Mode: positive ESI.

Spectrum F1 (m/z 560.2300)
167.0705	100	C9H11O3+
168.0741	11
191.0698	3
201.0509	2
254.8519	2
285.1672	4
313.1079	2
345.1339	15
Annotation?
Likely formula C25H34O13 ([M+NH4]+, ion C25H38NO13+). Confidence 1.00. Elutes at 1.1 min.

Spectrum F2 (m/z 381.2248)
57.0704	6	C4H9+
67.0547	5	C5H7+
69.0703	6	C5H9+
71.0860	8	C5H11+
81.0701	14	C6H9+
83.0493	5	C5H7O+
85.0649	6	C5H9O+
89.0599	8	C4H9O2+
93.0698	8	C7H9+
95.0856	13	C7H11+
97.0648	7	C6H9O+
99.0439	9	C5H7O2+
99.0805	10	C6H11O+
107.0859	10	C8H11+
109.0650	9	C7H9O+
109.1013	9	C8H13+
111.0806	5	C7H11O+
119.0858	6	C9H11+
121.1014	10	C9H13+
123.0418	14	C5H8NaO2+
123.0804	9
125.0963	8	C8H13O+
127.0755	8	C7H11O2+
127.1119	6	C8H15O+
133.1012	7	C10H13+
145.1015	5	C11H13+
147.1170	5	C11H15+
149.0597	5	C9H9O2+
163.0757	16	C10H11O2+
165.0910	14	C10H13O2+
185.1191	6
193.1224	5	C12H17O2+ (loss of C7H17NaO4)
209.1180	8	C12H17O3+ (loss of C7H17NaO3)
321.2053	6
363.2906	5
381.2251	100	C19H34NaO6+ precursor
Which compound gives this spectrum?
Ion formula C19H34NaO6+; adduct and structure open. This ion alone may not settle the call. Confidence 0.92. Elutes at 3.9 min.

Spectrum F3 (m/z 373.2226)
55.0548	39	C4H7+
67.0546	12	C5H7+
69.0338	6	C4H5O+
69.0703	17	C5H9+
79.0545	16	C6H7+
81.0701	10	C6H9+
83.0857	100	C6H11+
84.0890	6
85.0649	5	C5H9O+
93.0700	14	C7H9+
95.0856	6	C7H11+
97.1013	53	C7H13+
99.0442	7	C5H7O2+
107.0856	24	C8H11+
111.0805	41	C7H11O+
123.0806	6
125.0962	61	C8H13O+
127.1119	7	C8H15O+
129.0911	17	C7H13O2+
139.0755	9	C8H11O2+
143.1068	9	C8H15O2+
153.0912	6	C9H13O2+
155.1069	8	C9H15O2+
157.0862	14	C8H13O3+
169.1224	5	C10H17O2+
175.0967	38	C8H15O4+ (loss of C11H18O3)
189.1124	22	C9H17O4+ (loss of C10H16O3)
193.1588	11	C13H21O+ (loss of C6H12O6)
211.1694	17	C13H23O2+ (loss of C6H10O5)
213.1122	7	C11H17O4+ (loss of C8H16O3)
227.1283	5	C12H19O4+ (loss of C7H14O3)
245.1383	20	C12H21O5+ (loss of C7H12O2)
293.2107	18	C18H29O3+ (loss of CH4O4)
311.2213	19	C18H31O4+ (loss of CH2O3)
355.2118	5	C19H31O6+ (loss of H2O)
373.2234	27	C19H33O7+ precursor
Annotation?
Tentative composition C19H33O7+. Confidence 0.88. Elutes at 2.7 min.

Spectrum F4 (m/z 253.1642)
57.0341	6	C3H5O+ (loss of C8H20O5)
57.0705	6	C4H9+ (loss of C7H16O6)
59.0497	34	C3H7O+ (loss of C8H18O5)
69.0338	6	C4H5O+ (loss of C7H20O5)
71.0496	51	C4H7O+ (loss of C7H18O5)
83.0494	100	C5H7O+ (loss of C6H18O5)
87.0441	43	C4H7O2+ (loss of C7H18O4)
90.9766	12
95.0854	5	C7H11+ (loss of C4H14O6)
97.1012	5	C7H13+ (loss of C4H12O6)
99.0443	12	C5H7O2+ (loss of C6H18O4)
101.0599	39	C5H9O2+ (loss of C6H16O4)
119.0708	5	C5H11O3+ (loss of C6H14O3)
129.0917	5	C7H13O2+ (loss of C4H12O4)
141.0912	13	C8H13O2+ (loss of C3H12O4)
159.1022	10	C8H15O3+ (loss of C3H10O3)
200.1902	6
What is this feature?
Likely formula C11H24O6 ([M+H]+, ion C11H25O6+). Confidence 0.91. Elutes at 8.6 min.
Candidates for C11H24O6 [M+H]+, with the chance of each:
CC(O)COCC(CO)(CO)COCC(C)O (in silico) 15%
something else 85%

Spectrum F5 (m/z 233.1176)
59.0497	6	C3H7O+ (loss of C11H10O2)
79.0544	6	C6H7+ (loss of C8H10O3)
81.0703	6	C6H9+ (loss of C8H8O3)
83.0493	7	C5H7O+ (loss of C9H10O2)
87.0442	23	C4H7O2+ (loss of C10H10O)
93.0701	6	C7H9+ (loss of C7H8O3)
97.0651	6	C6H9O+ (loss of C8H8O2)
105.0701	7	C8H9+ (loss of C6H8O3)
107.0854	6	C8H11+ (loss of C6H6O3)
109.0646	5	C7H9O+ (loss of C7H8O2)
111.0804	7	C7H11O+ (loss of C7H6O2)
117.0701	7	C9H9+ (loss of C5H8O3)
125.0962	7	C8H13O+ (loss of C6H4O2)
139.0755	6	C8H11O2+ (loss of C6H6O)
141.0701	9	C11H9+ (loss of C3H8O3)
143.0857	9	C11H11+ (loss of C3H6O3)
145.0652	30	C10H9O+ (loss of C4H8O2)
145.1015	18	C11H13+ (loss of C3H4O3)
148.0756	6
158.0721	12	C11H10O+•
159.0812	6	C11H11O+ (loss of C3H6O2)
169.0645	7	C12H9O+ (loss of C2H8O2)
171.0805	6	C12H11O+ (loss of C2H6O2)
172.0981	8
173.0610	11	C11H9O2+ (loss of C3H8O)
173.0963	70	C12H13O+ (loss of C2H4O2)
174.1003	11
187.1123	13	C13H15O+ (loss of CH2O2)
192.0784	11	C11H12O3+•
201.0912	53	C13H13O2+ (loss of CH4O)
202.0950	8
203.0708	5	C12H11O3+ (loss of C2H6)
205.0872	8	C12H13O3+ (loss of C2H4)
215.1078	12	C14H15O2+ (loss of H2O)
217.1076	16
233.1174	100	C14H17O3+ precursor
What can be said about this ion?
Ion formula C14H17O3+; adduct and structure open. Confidence 1.00. Elutes at 2.0 min.

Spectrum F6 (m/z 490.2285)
59.0497	23	C3H7O+
69.0339	7	C4H5O+
71.0495	4
85.0287	71	C4H5O2+
87.0442	3
89.0600	26	C4H9O2+
95.0495	8	C6H7O+
95.0858	4
97.0286	14	C5H5O2+
99.0444	15	C5H7O2+
103.0392	83	C4H7O3+
103.0755	28	C5H11O2+
105.0700	3
107.0493	10	C7H7O+
109.0284	12	C6H5O2+
109.0651	8	C7H9O+
123.0807	6
127.0392	100	C6H7O3+
128.0423	4
133.0865	14	C6H13O3+
137.0600	14	C8H9O2+
145.0499	68	C6H9O4+
147.1020	10	C7H15O3+
151.0396	7	C8H7O3+
151.0755	4
161.0600	19	C10H9O2+
163.0606	61	C6H11O5+
167.0708	10	C9H11O3+
177.1124	3
181.0501	29	C9H9O4+
187.0602	6	C8H11O5+
191.0704	11	C11H11O3+
193.0860	4
267.1572	33
307.1017	9	C12H19O9+ (loss of C10H17NO2)
447.3476	10
What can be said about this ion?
Likely formula C22H32O11 ([M+NH4]+, ion C22H36NO11+). Confidence 0.96. Elutes at 2.1 min.
Candidates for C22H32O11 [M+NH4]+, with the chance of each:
CC(CCc1ccc(O)cc1)OC1OC(COC(=O)CC(C)(O)CC(=O)O)C(O)C(O)C1O 23%
something else 77%

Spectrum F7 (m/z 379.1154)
55.0548	4
57.0704	12	C4H9+
67.0547	2
69.0705	2
79.0546	2
81.0701	3
83.0857	3
85.0648	2
93.0699	2
95.0857	3
97.1014	7	C7H13+
99.0805	2
105.0337	2
107.0856	5	C8H11+
109.1013	4
121.1012	2
123.0806	2
125.0963	9	C8H13O+
127.1119	11	C8H15O+
128.1152	2
143.1070	2
147.1168	2
149.0601	3
183.1380	2
199.1326	2
201.1486	10
202.1515	2
209.1176	6	C12H17O3+ (loss of C8H3NaO3)
217.1436	5
337.1048	100	C18H18NaO5+ (loss of C2H2O)
338.1082	30
339.1114	5
343.2488	21
344.2523	7
345.2533	2
379.1157	7	C20H20NaO6+ precursor
Identity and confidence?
Likely formula C20H20O6 ([M+Na]+, ion C20H20NaO6+). Confidence 0.93. Elutes at 3.8 min.

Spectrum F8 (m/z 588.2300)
69.0341	1
81.0337	4
85.0285	7	C4H5O2+
97.0287	3
105.0701	4
127.0393	2
131.0494	7	C9H7O+
133.0285	2
133.0651	4	C9H9O+
137.0599	5	C8H9O2+
151.0398	2
153.0551	3
155.0706	4	C8H11O3+
161.0601	4
163.0756	10	C10H11O2+
164.0788	2
165.0552	4
165.0909	2
167.0705	21	C9H11O3+
179.0703	7	C10H11O3+
181.0498	98	C9H9O4+
181.0845	4
182.0530	8
193.0862	48	C11H13O3+
194.0897	4
199.0606	9	C9H11O5+
211.0968	100	C11H15O4+
212.0999	11
219.1020	3
229.1439	2
249.1128	13	C14H17O4+
250.1157	2
325.0921	5	C15H17O8+
343.1039	2
415.1613	2
447.3503	1
What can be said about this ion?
Likely formula C26H34O14 ([M+NH4]+, ion C26H38NO14+). Confidence 0.96. Elutes at 1.9 min.

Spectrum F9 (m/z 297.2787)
55.0547	30	C4H7+
57.0341	18	C3H5O+
57.0705	62	C4H9+
67.0546	38	C5H7+
69.0703	55	C5H9+
71.0497	16	C4H7O+
71.0859	36	C5H11+
79.0546	18	C6H7+
81.0701	83	C6H9+
83.0858	44	C6H11+
85.0652	27	C5H9O+
93.0700	30	C7H9+
95.0857	95	C7H11+
96.0893	9
97.0647	8	C6H9O+
97.1014	34	C7H13+
99.0804	9	C6H11O+ (loss of C13H26O)
107.0858	33	C8H11+ (loss of C11H26O2)
109.0651	8
109.1014	66	C8H13+ (loss of C11H24O2)
111.1168	10	C8H15+ (loss of C11H22O2)
121.1014	42	C9H13+ (loss of C10H24O2)
123.1170	23	C9H15+ (loss of C10H22O2)
135.0811	8
135.1169	43	C10H15+ (loss of C9H22O2)
137.1329	17	C10H17+ (loss of C9H20O2)
149.1331	23	C11H17+ (loss of C8H20O2)
153.1277	8	C10H17O+ (loss of C9H20O)
163.1487	10	C12H19+ (loss of C7H18O2)
169.1226	10
177.1644	9
183.1384	29
233.2273	17	C17H29+ (loss of C2H8O2)
256.2634	8
279.2323	29
297.2785	100	C19H37O2+ precursor
What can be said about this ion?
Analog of FA 18:1; mass difference +14.0157, +CH2. Ion C19H37O2+, neutral C19H36O2. Probably one more CH2 (methylated form or homolog); the site is not known. The link is tentative. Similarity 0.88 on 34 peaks. Elutes at 5.0 min.

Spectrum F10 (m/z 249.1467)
55.0548	4	C4H7+ (loss of C9H15NaO3)
59.0497	9	C3H7O+ (loss of C10H15NaO2)
67.0547	7	C5H7+ (loss of C8H15NaO3)
69.0704	6	C5H9+ (loss of C8H13NaO3)
71.0860	4	C5H11+ (loss of C8H11NaO3)
81.0700	7	C6H9+ (loss of C7H13NaO3)
91.0544	4	C7H7+ (loss of C6H15NaO3)
93.0700	7	C7H9+ (loss of C6H13NaO3)
95.0493	4	C6H7O+ (loss of C7H15NaO2)
95.0855	7	C7H11+ (loss of C6H11NaO3)
97.0650	4	C6H9O+ (loss of C7H13NaO2)
105.0701	5	C8H9+ (loss of C5H13NaO3)
107.0856	7	C8H11+ (loss of C5H11NaO3)
109.0648	5	C7H9O+ (loss of C6H13NaO2)
109.1013	5	C8H13+ (loss of C5H9NaO3)
115.0755	4	C6H11O2+ (loss of C7H11NaO)
119.0858	9	C9H11+ (loss of C4H11NaO3)
121.0650	9	C8H9O+ (loss of C5H13NaO2)
121.1013	12	C9H13+ (loss of C4H9NaO3)
123.0804	4
124.0869	4
125.0970	6	C8H13O+ (loss of C5H9NaO2)
131.0854	7	C10H11+ (loss of C3H11NaO3)
133.1013	7	C10H13+ (loss of C3H9NaO3)
135.0807	5	C9H11O+ (loss of C4H11NaO2)
145.1014	4	C11H13+ (loss of C2H9NaO3)
147.1171	4	C11H15+ (loss of C2H7NaO3)
159.0805	4
161.1327	4	C12H17+ (loss of CH5NaO3)
163.1120	6	C11H15O+ (loss of C2H7NaO2)
171.1173	4	C13H15+ (loss of H7NaO3)
173.0964	4
189.1279	4	C13H17O+ (loss of H5NaO2)
191.1069	4
231.1387	6
249.1466	100	C13H22NaO3+ precursor
Best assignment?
Ion formula C13H22NaO3+; adduct and structure open. This ion alone may not settle the call. Confidence 0.91. Elutes at 3.2 min.

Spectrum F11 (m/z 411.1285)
83.0497	4
85.0287	29	C4H5O2+
97.0285	3
99.0441	14	C5H7O2+
101.0602	6	C5H9O2+
103.0392	35	C4H7O3+
109.0286	16	C6H5O2+
111.0444	12	C6H7O2+
125.0598	12	C7H9O2+
126.0636	6
127.0392	38	C6H7O3+
137.0606	7	C8H9O2+
139.0393	8	C7H7O3+
140.0683	18
145.0499	30	C6H9O4+
147.0442	8	C9H7O2+
151.0394	9	C8H7O3+
152.0431	4
153.0550	6	C8H9O3+
163.0609	9	C6H11O5+
169.0499	9	C8H9O4+
171.0440	6	C11H7O2+
177.0554	27	C10H9O3+
179.0707	3
187.0605	3
189.0555	7	C11H9O3+
191.0712	6	C11H11O3+
199.0399	7	C12H7O3+
203.0708	23	C12H11O3+
205.0501	9	C11H9O4+
207.0656	20	C11H11O4+
217.0500	7	C12H9O4+ (loss of C7H14O6)
231.0658	41	C13H11O4+ (loss of C6H12O6)
249.0761	100	C13H13O5+ (loss of C6H10O5)
250.0784	15
267.0873	10	C13H15O6+ (loss of C6H8O4)
Which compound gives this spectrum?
Ion formula C19H23O10+; adduct and structure open. Confidence 0.96. Elutes at 1.6 min.

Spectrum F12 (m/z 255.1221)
71.0495	13	C4H7O+ (loss of C9H12O4)
87.0444	15	C4H7O2+ (loss of C9H12O3)
93.0701	13	C7H9+ (loss of C6H10O5)
95.0494	22	C6H7O+ (loss of C7H12O4)
97.0287	13	C5H5O2+ (loss of C8H14O3)
97.0649	18	C6H9O+ (loss of C7H10O4)
99.0443	54	C5H7O2+ (loss of C8H12O3)
99.0809	16	C6H11O+ (loss of C7H8O4)
109.0650	47	C7H9O+ (loss of C6H10O4)
111.0808	21	C7H11O+ (loss of C6H8O4)
121.0649	14	C8H9O+ (loss of C5H10O4)
123.0807	19
125.0596	17	C7H9O2+ (loss of C6H10O3)
127.0757	21	C7H11O2+ (loss of C6H8O3)
135.0442	24	C8H7O2+ (loss of C5H12O3)
135.0807	13	C9H11O+ (loss of C4H8O4)
137.0964	23	C9H13O+ (loss of C4H6O4)
139.0756	16	C8H11O2+ (loss of C5H8O3)
149.0964	23	C10H13O+ (loss of C3H6O4)
153.0915	13	C9H13O2+ (loss of C4H6O3)
155.1070	13	C9H15O2+ (loss of C4H4O3)
159.0809	21	C11H11O+ (loss of C2H8O4)
167.0707	21	C9H11O3+ (loss of C4H8O2)
173.0962	17	C12H13O+ (loss of CH6O4)
177.0915	39	C11H13O2+ (loss of C2H6O3)
181.0862	21	C10H13O3+ (loss of C3H6O2)
191.1072	34	C12H15O2+ (loss of CH2O2 + H2O)
195.1020	20	C11H15O3+ (loss of C2H4O2)
219.1020	66	C13H15O3+ (loss of 2 H2O)
219.1351	13
221.0815	22	C12H13O4+ (loss of CH6O)
237.1125	82	C13H17O4+ (loss of H2O)
237.1479	29
238.1163	14
239.0919	46	C12H15O5+ (loss of CH4)
255.1210	100	C13H19O5+ precursor
Best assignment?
Ion formula C13H19O5+; adduct and structure open. Confidence 1.00. Elutes at 1.8 min.

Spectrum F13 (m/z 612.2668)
89.0596	1
93.0699	2
95.0494	2
105.0703	2
107.0856	2
109.0288	1
109.0652	3
111.0443	5	C6H7O2+
119.0858	2
123.0442	2
123.0807	3
125.0598	6	C7H9O2+
137.0603	4	C8H9O2+
140.0686	2
149.0608	2
151.0393	100	C8H7O3+
152.0430	9
159.0802	2
161.0599	1
167.0708	4
169.0500	17	C8H9O4+
175.0759	2
177.0548	2
181.0496	15	C9H9O4+
184.0739	4
191.0701	4
193.0866	5	C11H13O3+
207.1388	4	C13H19O2+
209.0816	3
217.1231	2
247.1330	4
265.1436	33	C15H21O4+
266.1463	4
295.0815	5	C14H15O7+
313.0912	12	C14H17O8+
447.3448	2
What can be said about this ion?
Likely formula C29H38O13 ([M+NH4]+, ion C29H42NO13+). Confidence 0.96. Elutes at 2.4 min.
Candidates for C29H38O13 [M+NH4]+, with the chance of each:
COc1cc(C(=O)OCC2OC(OC3CC4(C)COC(C)(C3)C4(O)C=CC(C)=CC(=O)O)C(O)C(O)C2O)ccc1O 44%
something else 56%

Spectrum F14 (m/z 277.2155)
55.0548	14	C4H7+
57.0704	15	C4H9+
67.0546	31	C5H7+
69.0702	17	C5H9+
71.0859	16	C5H11+
79.0545	37	C6H7+ (loss of C10H23NaO2)
81.0701	40	C6H9+ (loss of C10H21NaO2)
83.0856	13	C6H11+ (loss of C10H19NaO2)
91.0542	14	C7H7+ (loss of C9H23NaO2)
93.0700	71	C7H9+ (loss of C9H21NaO2)
95.0493	9	C6H7O+ (loss of C10H23NaO)
95.0857	33	C7H11+ (loss of C9H19NaO2)
97.1013	11	C7H13+ (loss of C9H17NaO2)
99.0805	14	C6H11O+ (loss of C10H19NaO)
105.0700	23	C8H9+ (loss of C8H21NaO2)
107.0857	43	C8H11+ (loss of C8H19NaO2)
109.1013	17	C8H13+ (loss of C8H17NaO2)
119.0858	17	C9H11+ (loss of C7H19NaO2)
121.1013	42	C9H13+ (loss of C7H17NaO2)
123.1172	9	C9H15+ (loss of C7H15NaO2)
131.0859	9
133.1014	19	C10H13+ (loss of C6H17NaO2)
135.1169	36	C10H15+ (loss of C6H15NaO2)
145.1016	9
147.1169	17	C11H15+ (loss of C5H15NaO2)
149.1328	25	C11H17+ (loss of C5H13NaO2)
151.1117	15	C10H15O+ (loss of C6H15NaO)
161.1330	18
163.1121	9
163.1486	11	C12H19+ (loss of C4H11NaO2)
179.1066	10
179.1433	12	C12H19O+ (loss of C4H11NaO)
197.0122	19
235.1697	27
259.2061	13
277.2164	100	C16H30NaO2+ precursor
What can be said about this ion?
Ion formula C16H30NaO2+; adduct and structure open. This ion alone may not settle the call. Confidence 0.95. Elutes at 4.2 min.

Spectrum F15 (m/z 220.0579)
59.0497	42	C3H7O+ (loss of C6H4NNaO3)
84.9601	19
85.0651	15	C5H9O+ (loss of C4H2NNaO3)
87.0442	100	C4H7O2+ (loss of C5H4NNaO2)
90.9770	70
95.0492	49	C6H7O+ (loss of C3H4NNaO3)
97.0650	85	C6H9O+ (loss of C3H2NNaO3)
99.0443	13	C5H7O2+ (loss of C4H4NNaO2)
105.0699	17	C8H9+ (loss of CH2NNaO4)
107.0850	14	C8H11+ (loss of CNNaO4)
109.0650	17	C7H9O+ (loss of C2H2NNaO3)
111.0805	14	C7H11O+ (loss of C2NNaO3)
121.0651	18	C8H9O+ (loss of CH2NNaO3)
123.0422	67	C5H8NaO2+ (loss of C4H3NO2)
123.0805	18
125.0599	87	C7H9O2+ (loss of C2H2NNaO2)
137.0602	80	C8H9O2+ (loss of CH2NNaO2)
137.0965	14
139.0755	25	C8H11O2+ (loss of CNNaO2)
141.0911	54
143.0704	49	C7H11O3+ (loss of C2NNaO)
147.1170	13
149.0605	14	C9H9O2+ (loss of H2NNaO2)
161.0598	52
161.0968	14
167.1072	48
168.0364	16
175.0757	41
181.0496	21	C9H9O4+ (loss of H2NNa)
185.0811	50
185.1179	21
193.0865	20
203.0707	17
205.0613	42
206.0692	15
220.0586	57	C9H11NNaO4+ precursor
Which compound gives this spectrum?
Likely formula C9H11NO4 ([M+Na]+, ion C9H11NNaO4+). This ion alone may not settle the call. Confidence 0.90. Elutes at 1.1 min.

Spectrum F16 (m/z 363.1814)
59.0497	4	C3H7O+
71.0495	3
81.0702	4
83.0494	4
95.0495	5	C6H7O+
95.0857	4
99.0443	6	C5H7O2+
107.0857	5	C8H11+
109.0650	5	C7H9O+
109.1014	4
121.0650	5	C8H9O+
121.1015	4
123.0806	5
125.0599	5	C7H9O2+
125.0964	8	C8H13O+
127.0756	6	C7H11O2+
127.1119	4
131.0494	7	C9H7O+
133.0651	21	C9H9O+
135.0807	7	C9H11O+
137.0601	100	C8H9O2+
138.0634	8
143.1070	5	C8H15O2+
145.0654	4	C10H9O+
151.0759	9	C9H11O2+
153.0911	5	C9H13O2+
155.1069	5	C9H15O2+
163.0757	42	C10H11O2+
163.1118	5	C11H15O+
164.0793	5
167.0707	33	C9H11O3+ (loss of C11H16O3)
167.1073	3
203.1068	6	C13H15O2+ (loss of C7H12O4)
295.1329	3
309.1694	5	C17H25O5+ (loss of C3H2O)
363.1809	13	C20H27O6+ precursor
Best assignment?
Ion formula C20H27O6+; adduct and structure open. Confidence 1.00. Elutes at 2.1 min.

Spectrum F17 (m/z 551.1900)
57.0705	2
71.0859	2
73.0288	1
87.0442	4	C4H7O2+
89.0598	4	C4H9O2+
95.0855	1
105.0337	21	C7H5O+
106.0370	2
109.1013	1
121.0649	1
125.0961	1
133.0859	2
149.0600	100	C9H9O2+
150.0633	10
163.0756	6	C10H11O2+
164.0791	5
165.0803	2
193.0863	15	C11H13O3+
194.0898	2
What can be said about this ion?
Ion formula C30H31O10+; adduct and structure open. Class: Benzene and substituted derivatives. Confidence 0.99. Elutes at 4.2 min.

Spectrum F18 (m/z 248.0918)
95.0493	2	C6H7O+ (loss of C7H7NO3)
96.0527	2
99.0441	1	C5H7O2+ (loss of C8H7NO2)
100.0477	1
109.0649	1	C7H9O+ (loss of C6H5NO3)
115.0755	1
124.0870	1
125.0599	1	C7H9O2+ (loss of C6H5NO2)
153.0912	2
154.0946	2
167.1069	1
170.1254	1
177.0912	1	C11H13O2+ (loss of C2HNO2)
195.1017	2
202.0493	1	C11H8NO3+ (loss of C2H6O)
203.0576	1
207.0599	1
212.1003	1
212.1360	1
213.1127	2
216.0651	2	C12H10NO3+ (loss of CH4O)
232.0606	11	C12H10NO4+ (loss of CH4)
233.0681	8	C12H11NO4+•
234.0715	1
248.0919	100	C13H14NO4+ precursor
What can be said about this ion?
Likely formula C13H13NO4 ([M+H]+, ion C13H14NO4+). Confidence 0.98. Elutes at 1.6 min.

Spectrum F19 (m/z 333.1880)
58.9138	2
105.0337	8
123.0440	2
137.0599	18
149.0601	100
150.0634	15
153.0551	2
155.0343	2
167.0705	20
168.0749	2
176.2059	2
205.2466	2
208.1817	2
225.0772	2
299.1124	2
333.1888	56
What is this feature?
No confident match or formula. Elutes at 0.7 min.

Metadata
Species: Homo sapiens
MS platform: Q Exactive
Method: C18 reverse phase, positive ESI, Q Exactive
Material: arm skin swab
Extract: ethanol-water (9:1)
Time: day 4
MassIVE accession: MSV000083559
